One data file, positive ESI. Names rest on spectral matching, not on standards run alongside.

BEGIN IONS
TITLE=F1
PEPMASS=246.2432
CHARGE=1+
70.0674 40
88.0751 79
102.0921 32
106.0863 104
184.2061 45 C12H26N+ loss of C2H6O2
202.2161 27 C12H28NO+ loss of C2H4O
228.2321 154 C14H30NO+ loss of H2O
229.2361 18
246.2428 999 precursor
END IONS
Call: Ion formula C14H32NO2+; adduct and structure open. Class: Fatty Acyls. Confidence 1.00. Elutes at 4.6 min.

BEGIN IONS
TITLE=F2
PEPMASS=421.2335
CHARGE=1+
146.9819 580 C2H5NaO4P+
203.0456 97
221.0555 364 C6H15NaO5P+
247.0671 29
321.1437 723 C12H27NaO6P+ loss of C6H12O
322.1437 106
331.2123 42
421.2319 999 precursor
END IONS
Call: Likely formula C18H39O7P ([M+Na]+, ion C18H39NaO7P+). Class: Organic phosphoric acids and derivatives. Confidence 1.00. Elutes at 6.8 min.
Ranked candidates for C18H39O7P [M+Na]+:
  Tri(butoxyethyl)phosphate, CCCCOCCOP(=O)(OCCOCCCC)OCCOCCCC 17%
  something else 83%

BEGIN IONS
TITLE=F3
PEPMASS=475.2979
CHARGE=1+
147.1184 22
251.0477 999 C12H12O4P+
252.0504 161
307.1103 990 C16H20O4P+ loss of C12H24
308.1130 251
309.1134 20
325.1239 21
363.1716 712 C20H28O4P+ loss of C8H16
364.1751 213
365.1758 37
419.2304 46
END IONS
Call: Likely formula C28H43O4P ([M+H]+, ion C28H44O4P+). Class: Organic phosphoric acids and derivatives. Confidence 0.90. Elutes at 7.7 min.
Ranked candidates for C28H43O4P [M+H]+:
  bis(2,4-ditert-butylphenyl) hydrogen phosphate, CC(C)(C)c1ccc(OP(=O)(O)Oc2ccc(C(C)(C)C)cc2C(C)(C)C)c(C(C)(C)C)c1 30%
  bis(2,6-ditert-butylphenyl) hydrogen phosphate, CC(C)(C)c1cccc(C(C)(C)C)c1OP(=O)(O)Oc1c(C(C)(C)C)cccc1C(C)(C)C 7%
  CC(C)(C)CC(C)(C)c1ccc(OP(=O)(O)Oc2ccc(C(C)(C)CC(C)(C)C)cc2)cc1 4%
  bis(3,5-ditert-butylphenyl) hydrogen phosphate, CC(C)(C)c1cc(OP(=O)(O)Oc2cc(C(C)(C)C)cc(C(C)(C)C)c2)cc(C(C)(C)C)c1 3%
  something else 56%

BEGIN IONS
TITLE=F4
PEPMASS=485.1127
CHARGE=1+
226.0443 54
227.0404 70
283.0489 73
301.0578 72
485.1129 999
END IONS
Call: Ion formula C23H21F3N2NaO3S+; adduct and structure open. This ion alone may not settle the call. Confidence 0.90. Elutes at 7.8 min.

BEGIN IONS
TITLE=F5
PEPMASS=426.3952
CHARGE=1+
80.9485 48
82.0656 43 C5H8N+
85.1009 55 C6H13+
121.1010 106 C9H13+
138.1268 460
166.1221 690 C10H16NO+
167.1258 158
184.1325 487 C10H18NO2+
240.2690 215 C16H34N+ loss of C10H18O3
242.2839 999 C16H36N+ loss of C10H16O3
243.2883 186
311.2950 50 C20H39O2+ loss of C6H13NO
380.3891 299 C25H50NO+ loss of CH2O2
381.3914 58
408.3871 168
END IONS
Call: Likely formula C26H51NO3 ([M+H]+, ion C26H52NO3+). Class: Fatty Acyls. Confidence 0.99. Elutes at 8.7 min.
Ranked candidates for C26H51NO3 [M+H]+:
  CCCCCCCCCCCCCCCCNC(=O)CCCCCCCCC(=O)O (in silico) 18%
  something else 82%

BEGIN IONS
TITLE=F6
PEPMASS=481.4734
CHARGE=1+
225.2315 117
226.2169 879 C14H28NO+
227.2226 164
237.1197 50
243.2436 157 C14H31N2O+
253.2622 29
254.2455 41
281.2952 182 C18H37N2+
282.2789 999 C18H36NO+ loss of C12H25NO
283.2824 199
299.3060 136 C18H39N2O+ loss of C12H22O
300.3070 52
337.2038 36
339.2244 105
407.8103 34
481.4780 50 precursor
END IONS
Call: Likely formula C30H60N2O2 ([M+H]+, ion C30H61N2O2+). Confidence 0.97. Elutes at 10.0 min.
Ranked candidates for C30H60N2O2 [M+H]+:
  CCCCCCCCCCCCCCCC(=O)NCCNC(=O)CCCCCCCCCCC (in silico) 18%
  something else 82%

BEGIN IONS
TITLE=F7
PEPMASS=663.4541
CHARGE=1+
136.0624 23
311.2945 29
383.1419 59 C22H24O4P+
439.2038 315 C26H32O4P+
440.2091 80
495.2649 999 C30H40O4P+ loss of C12H24
496.2693 337
497.2712 36
551.3277 610 C34H48O4P+ loss of C8H16
552.3304 271
553.3383 49
607.3914 402 C38H56O4P+ loss of C4H8
608.3955 162
609.3972 28
663.4565 142 precursor
END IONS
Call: Putatively Tris(2,4-di-tert-butylphenyl)phosphate (C42H63O4P, [M+H]+): CC(C)(C)c1ccc(OP(=O)(Oc2ccc(C(C)(C)C)cc2C(C)(C)C)Oc2ccc(C(C)(C)C)cc2C(C)(C)C)c(C(C)(C)C)c1. Compound class: Organic acids and derivatives / Organic phosphoric acids and derivatives. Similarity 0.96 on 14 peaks. Elutes at 11.2 min.

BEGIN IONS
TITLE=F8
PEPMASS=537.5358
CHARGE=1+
281.2952 172 C18H37N2+
282.2795 999 C18H36NO+
283.2829 203
284.2850 21
299.3055 202 C18H39N2O+
300.3083 40
537.5349 23 precursor
END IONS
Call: Likely formula C34H68N2O2 ([M+H]+, ion C34H69N2O2+). Class: Fatty Acyls. Confidence 1.00. Elutes at 11.5 min.
Ranked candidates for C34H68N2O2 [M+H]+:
  N-[2-(hexadecanoylamino)ethyl]hexadecanamide, CCCCCCCCCCCCCCCC(=O)NCCNC(=O)CCCCCCCCCCCCCCC 59%
  something else 41%

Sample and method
Acquired on: maXis
Preparation in this study: C18 reversed-phase UHPLC, Bruker maXis Impact QTOF, positive polarity LC-MS/MS; SEED and FoodOmics gradients.
Sample: dose: 0.5 mg/mL; run type: standard; material: glyphosate
Dataset: glyphosate commercial standard
